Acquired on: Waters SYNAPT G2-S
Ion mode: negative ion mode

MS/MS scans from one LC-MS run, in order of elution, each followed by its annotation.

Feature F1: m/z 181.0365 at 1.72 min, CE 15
over 50%: 181.037 [C6H5N4O3- precursor]; 138.031 [C5H4N3O2- (HNCO lost)]. 15 to 50%: 83.025 [C3H3N2O- (C3H2N2O2 lost)]. 4 to 15%: 139.036; 122.023. up to 4%: 171.947; 165.014; 138.057; 136.951; 123.034; 118.084; 106.875; 96.023; 96.019.
Composition C6H5N4O3-; not identified further. Class: Imidazopyrimidines.

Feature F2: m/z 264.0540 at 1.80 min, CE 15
over 50%: 124.007 [C2H6NO3S- (C7H8O3 lost)]. 15 to 50%: 264.055 [C9H14NO6S- precursor]; 153.056 [C8H9O3- (CH5NO3S lost)]; 121.029 [C7H5O2- (C2H9NO4S lost)]; 79.958. 4 to 15%: 246.042 [C9H12NO5S- (H2O lost)]; 220.064 [C8H14NO4S- (CO2 lost)]; 183.067 [C9H11O4- (H3NO2S lost)]; 168.044; 153.021 [C7H5O4- (C2H9NO2S lost)]; 150.033; 139.042 [C4H11O3S- (C5H3NO3 lost)]; 137.024 [C7H5O3- (C2H9NO3S lost)]; 106.984.
Ion formula probably C9H14NO6S-.

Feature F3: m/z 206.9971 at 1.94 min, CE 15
over 50%: 206.996 [C6H7O6S- precursor]; 127.040 [C6H7O3- (SO3 lost)]; 79.957; 71.051 [C4H7O- (C2O5S lost)]. 15 to 50%: 179.002 [C5H7O5S- (CO lost)]; 99.046 [C5H7O2- (CO4S lost)]. 4 to 15%: 193.076; 178.996; 168.065; 160.041; 151.007 [C4H7O4S- (C2O2 lost)]; 128.044; 99.099; 80.966 [HO3S- (C6H6O3 lost)].
C6H7O6S-; most likely C6H8O6S as [M-H]-. No structure assigned.
Structure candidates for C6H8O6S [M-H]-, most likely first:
- furaneol sulfate, CC1=C(OS(=O)(=O)O)C(=O)C(C)O1: 34%
- 4.5-Dimethyl-3-hydroxy-2,5-dihydrofuran-2-one sulfate, CC1=C(OS(=O)(=O)O)C(=O)OC1C: 5%
- something else: 61%

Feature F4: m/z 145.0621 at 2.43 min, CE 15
over 50%: 127.052 [C5H7N2O2- (H2O lost)]; 118.034. 15 to 50%: 128.036 [C5H6NO3- (NH3 lost)]; 118.029; 115.044; 109.039; 99.058 [C4H7N2O- (CH2O2 lost)]; 84.045 [C4H6NO- (CH3NO2 lost)]. 4 to 15%: 131.037; 128.054; 121.027; 120.944; 82.029 [C4H4NO- (CH5NO2 lost)]; 73.937.
Composition C5H9N2O3-; not identified further.

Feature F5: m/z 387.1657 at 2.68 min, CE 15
over 50%: 387.165 [C18H27O9- precursor]. 4 to 15%: 327.145 [C16H23O7- (C2H4O2 lost)]; 211.132; 209.118 [C12H17O3- (C6H10O6 lost)]; 113.025 [C5H5O3-]; 85.030 [C4H5O2-]. up to 4%: 369.154 [C18H25O8- (H2O lost)]; 290.951; 265.145 [C15H21O4- (C3H6O5 lost)]; 253.149; 175.025 [C6H7O6-]; 146.055; 95.015 [C5H3O2-]; 75.009 [C2H3O3-].
Composition C18H27O9-; not identified further.

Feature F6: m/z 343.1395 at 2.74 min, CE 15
over 50%: 113.025 [C5H5O3-]; 85.030 [C4H5O2-]. 15 to 50%: 327.145; 87.009 [C3H3O3-]. 4 to 15%: 285.133 [C14H21O6- (C2H2O2 lost)]; 227.129 [C12H19O4- (C4H4O4 lost)]; 167.107 [C10H15O2- (C6H8O6 lost)]; 157.014 [C6H5O5- (C10H18O3 lost)]; 123.081 [C8H11O-]; 114.028; 99.009 [C4H3O3-]; 95.015 [C5H3O2-]; 75.009 [C2H3O3-]; 71.013 [C3H3O2-].
C16H23O8-; most likely C16H24O8 as [M-H]-. No structure assigned.

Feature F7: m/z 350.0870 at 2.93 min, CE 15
over 50%: 193.035 [C6H9O7- (C10H7NO lost)]; 174.056 [C10H8NO2- (C6H8O6 lost)]; 113.025 [C5H5O3-]; 85.030 [C4H5O2-]. 15 to 50%: 131.036 [C5H7O4-]; 130.066 [C9H8N-]; 128.051 [C9H6N-]; 101.025 [C4H5O3-]; 99.009 [C4H3O3-]; 95.014 [C5H3O2-]. 4 to 15%: 129.019 [C5H5O4-]; 103.004 [C3H3O4-]; 72.993 [C2HO3-]; 71.014 [C3H3O2-].
C16H16NO8-; most likely C16H17NO8 as [M-H]-. No structure assigned.
Structure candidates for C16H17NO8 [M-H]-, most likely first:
- Indolylacetylglucuronide, O=C(Cc1c[nH]c2ccccc12)OC1OC(C(=O)O)C(O)C(O)C1O: 14%
- something else: 86%

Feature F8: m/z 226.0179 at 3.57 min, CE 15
over 50%: 146.061 [C9H8NO- (SO3 lost)]; 131.038. 4 to 15%: 226.019 [C9H8NO4S- precursor]; 147.064; 132.041. up to 4%: 145.052; 79.957.
Ion formula probably C9H8NO4S-.

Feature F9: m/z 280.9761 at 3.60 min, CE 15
over 50%: 201.019. 15 to 50%: 202.023. 4 to 15%: 173.026; 145.029 [C9H5O2- (C2O5S lost)]; 117.034 [C8H5O- (C3O6S lost)]. up to 4%: 129.035.
C11H5O7S-; most likely C11H6O7S as [M-H]-. No structure assigned. Class: Coumarins and derivatives.
Structure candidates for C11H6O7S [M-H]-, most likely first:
- Bergaptol sulfate, O=c1ccc2c(OS(=O)(=O)O)c3ccoc3cc2o1: 22%
- (7-oxofuro[3,2-g]chromen-9-yl) hydrogen sulfate, O=c1ccc2cc3ccoc3c(OS(=O)(=O)O)c2o1 (in silico): 4%
- something else: 74%

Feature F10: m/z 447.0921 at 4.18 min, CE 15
over 50%: 271.061 [C15H11O5- (C6H8O6 lost)]. 15 to 50%: 447.092 [C21H19O11- precursor]; 272.064; 151.004; 119.051 [C8H7O-]; 113.024 [C5H5O3-]. 4 to 15%: 177.021 [C9H5O4-]; 165.018 [C8H5O4-]; 152.006; 107.014; 99.009 [C4H3O3-]; 85.029 [C4H5O2-]. up to 4%: 385.092; 117.018 [C4H5O4-].
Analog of eriodictoyl-7-O-beta-D-glucopyranosiduronic acid (O=C1CC(c2ccc(O)c(O)c2)Oc2cc(OC3OC(C(=O)O)C(O)C(O)C3O)cc(O)c21); mass difference -15.9949, -O. Likely C21H20O11, observed as [M-H]-. The link is tentative.

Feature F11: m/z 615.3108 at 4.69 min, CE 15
over 50%: 345.154. 15 to 50%: 346.158; 269.149 [C13H21N2O4-]. 4 to 15%: 207.150 [C12H19N2O-]; 145.063 [C5H9N2O3-]; 127.051 [C5H7N2O2-]. up to 4%: 273.046; 270.155; 270.149; 113.024.
Composition C29H47N2O12-; not identified further.

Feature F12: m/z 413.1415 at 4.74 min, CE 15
over 50%: 345.155. 4 to 15%: 367.135 [C16H24NaO8- (CH2O2 lost)]; 347.167; 346.158; 114.027; 113.025 [C5H5O3-]; 85.030 [C4H5O2-]; 75.009 [C2H3O3-]. up to 4%: 285.132; 167.105; 164.855; 129.019; 113.020; 72.994.
Composition C17H26NaO10-; not identified further. This ion alone may not settle the call.

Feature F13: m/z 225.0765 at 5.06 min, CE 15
over 50%: 149.061 [C9H9O2- (C2H4O3 lost)]. 4 to 15%: 147.044 [C9H7O2- (C2H6O3 lost)]; 108.021. up to 4%: 207.065; 184.021; 163.079; 149.185; 148.055; 131.051; 129.037; 121.067.
Composition C11H13O5-; not identified further.

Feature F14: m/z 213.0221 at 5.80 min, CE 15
over 50%: 133.065 [C9H9O- (SO3 lost)]. 15 to 50%: 132.058. 4 to 15%: 213.023 [C9H9O4S- precursor]; 131.051 [C9H7O- (H2O3S lost)]. up to 4%: 200.052; 135.073; 134.069; 134.064; 116.077; 109.016; 56.909.
C9H9O4S-; most likely C9H10O4S as [M-H]-. No structure assigned. Class: Organic sulfuric acids and derivatives.
Structure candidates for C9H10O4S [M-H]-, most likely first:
- (4-prop-1-enylphenyl) hydrogen sulfate, CC=Cc1ccc(OS(=O)(=O)O)cc1 (in silico): 7%
- (3-prop-2-enylphenyl) hydrogen sulfate, C=CCc1cccc(OS(=O)(=O)O)c1: 4%
- something else: 89%

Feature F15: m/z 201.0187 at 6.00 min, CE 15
over 50%: 201.019 [C11H5O4- precursor]; 117.034 [C8H5O- (C3O3 lost)]. 15 to 50%: 173.024; 145.029 [C9H5O2- (C2O2 lost)]. 4 to 15%: 174.028. up to 4%: 172.015; 163.041; 157.029; 146.031; 129.033; 118.036; 101.040 [C8H5- (C3O4 lost)].
C11H5O4-; most likely C11H6O4 as [M-H]-. No structure assigned. Class: Coumarins and derivatives.
Structure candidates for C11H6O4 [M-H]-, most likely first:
- Xanthotoxol, O=c1ccc2cc3ccoc3c(O)c2o1: 14%
- Bergaptol, O=c1ccc2c(O)c3ccoc3cc2o1: 7%
- Heratomol, O=c1ccc2cc(O)c3occc3c2o1: 5%
- 6-hydroxyfuro[3,2-g]chromen-7-one, O=c1oc2cc3occc3cc2cc1O (in silico): 4%
- something else: 70%

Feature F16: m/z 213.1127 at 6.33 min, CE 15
over 50%: 151.112 [C10H15O- (CH2O3 lost)]. 15 to 50%: 213.114 [C11H17O4- precursor]. 4 to 15%: 169.123 [C10H17O2- (CO2 lost)]; 152.116; 149.096 [C10H13O- (CH2O2 + H2O lost)]; 133.102 [C10H13- (CH4O4 lost)]; 97.065 [C6H9O- (C5H8O3 lost)]. up to 4%: 171.984; 83.049; 66.034.
C11H17O4-; most likely C11H18O4 as [M-H]-. No structure assigned.

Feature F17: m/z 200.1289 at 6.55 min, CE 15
over 50%: 158.118 [C8H16NO2- (C2H2O lost)]. 4 to 15%: 159.121. up to 4%: 200.133.
C10H18NO3-; most likely C10H19NO3 as [M-H]-. No structure assigned. Class: Carboxylic acids and derivatives.
Structure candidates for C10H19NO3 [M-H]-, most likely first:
- N-Acetylaminooctanoic acid, CCCCCCC(NC(C)=O)C(=O)O: 43%
- 2-acetamido-6-methylheptanoic acid, CC(=O)NC(CCCC(C)C)C(=O)O: 5%
- 2-acetamido-5,5-dimethylhexanoic acid, CC(=O)NC(CCC(C)(C)C)C(=O)O: 4%
- something else: 48%

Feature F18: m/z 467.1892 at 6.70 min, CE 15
over 50%: 467.189 [C23H31O10- precursor]; 291.158 [C17H23O4- (C6H8O6 lost)]. 15 to 50%: 423.238; 292.160; 290.153; 247.168; 175.026 [C6H7O6-]; 135.046 [C8H7O2-]; 122.037; 113.024 [C5H5O3-]; 85.029 [C4H5O2-]. 4 to 15%: 405.185; 246.158; 86.033.
C23H31O10-; most likely C23H32O10 as [M-H]-. No structure assigned.

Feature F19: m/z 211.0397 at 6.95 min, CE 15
over 50%: 211.039 [C13H7O3- precursor]. 4 to 15%: 167.050 [C12H7O- (CO2 lost)]; 139.055 [C11H7- (C2O3 lost)]. up to 4%: 183.045 [C12H7O2- (CO lost)]; 169.030; 168.053; 141.035; 140.057; 117.034; 113.040 [C9H5- (C4H2O3 lost)].
C13H7O3-; most likely C13H8O3 as [M-H]-. No structure assigned.
Structure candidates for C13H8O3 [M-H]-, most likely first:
- urolithin B, O=c1oc2cc(O)ccc2c2ccccc12: 30%
- 2,4-dihydroxyfluoren-9-one, O=C1c2ccccc2-c2c(O)cc(O)cc21: 5%
- something else: 65%

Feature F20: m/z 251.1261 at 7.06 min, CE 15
over 50%: 251.126 [C12H20NaO4- precursor]; 183.139 [C11H19O2- (CHNaO2 lost)]. 15 to 50%: 205.122 [C11H18NaO2- (CH2O2 lost)]. 4 to 15%: 203.106 [C11H16NaO2- (CH4O2 lost)]; 184.142; 155.108 [C9H15O2- (C3H5NaO2 lost)]. up to 4%: 238.092; 223.134; 184.147.
Composition C12H20NaO4-; not identified further. Class: Fatty Acyls. This ion alone may not settle the call.

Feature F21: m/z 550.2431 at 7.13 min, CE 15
over 50%: 550.241 [C26H41NNaO8S- precursor]; 466.249; 465.249. 15 to 50%: 525.499; 454.272; 413.227; 377.269; 205.013; 162.024 [C5H8NO3S-]; 84.047. 4 to 15%: 466.132; 453.212; 376.198; 235.151.
C26H41NNaO8S-; most likely C26H43NO8S as [M+Na-2H]-. No structure assigned. Class: Steroids and steroid derivatives. This ion alone may not settle the call.

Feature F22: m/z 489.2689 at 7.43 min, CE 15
over 50%: 489.269 [C24H41O10- precursor]. 15 to 50%: 313.239 [C18H33O4- (C6H8O6 lost)]. 4 to 15%: 446.286; 314.240; 295.228 [C18H31O3- (C6H10O7 lost)]; 277.216 [C18H29O2-]; 201.113 [C10H17O4-]; 113.026 [C5H5O3-]; 85.030 [C4H5O2-]. up to 4%: 427.265; 296.230; 215.129 [C11H19O4-]; 171.105; 75.009 [C2H3O3-].
C24H41O10-; most likely C24H42O10 as [M-H]-. No structure assigned. Class: Fatty Acyls.
Structure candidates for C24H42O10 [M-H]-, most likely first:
- 9-Hydroxy-10-O-glucuronoside-12Z-octadecenoate, CCCCCC=CCC(OC1OC(C(=O)O)C(O)C(O)C1O)C(O)CCCCCCCC(=O)O: 8%
- 10-Hydroxy-octadec-12Z-enoate-9-glucuronide, CCCCCC=CCC(O)C(CCCCCCCC(=O)O)OC1OC(C(=O)O)C(O)C(O)C1O: 7%
- 12-Hydroxy-13-O-glucuronoside-octadec-9Z-enoate, CCCCCC(O)C(CC=CCCCCCCCC(=O)O)OC1OC(C(=O)O)C(O)C(O)C1O: 4%
- something else: 81%

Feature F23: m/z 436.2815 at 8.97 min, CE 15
over 50%: 436.284 [C21H43NO6P- precursor]. 15 to 50%: 240.241; 239.238 [C16H31O- (C5H12NO5P lost)]; 196.037 [C5H11NO5P-]; 140.011 [C2H7NO4P-]; 78.959 [O3P-]. 4 to 15%: 375.226; 343.956; 237.223 [C16H29O- (C5H14NO5P lost)]; 152.995 [C3H6O5P-]; 94.991 [CH4O3P-]. up to 4%: 254.817; 238.216 [C15H28NO- (C6H15O5P lost)]; 194.802.
Composition C21H43NO6P-; not identified further. Class: Glycerophospholipids.

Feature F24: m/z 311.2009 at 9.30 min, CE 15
over 50%: 205.160 [C14H21O- (C7H6O lost)]. 15 to 50%: 311.201 [C21H27O2- precursor]; 206.163; 93.034 [C6H5O-]. up to 4%: 189.127.
C21H27O2-; most likely C21H28O2 as [M-H]-. No structure assigned. Class: Benzene and substituted derivatives.
Structure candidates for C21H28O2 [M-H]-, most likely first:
- CC(C)(C)c1cc(Cc2ccccc2O)c(O)c(C(C)(C)C)c1 (in silico): 14%
- 2,6-ditert-butyl-4-[(2-hydroxyphenyl)methyl]phenol, CC(C)(C)c1cc(Cc2ccccc2O)cc(C(C)(C)C)c1O: 9%
- something else: 77%
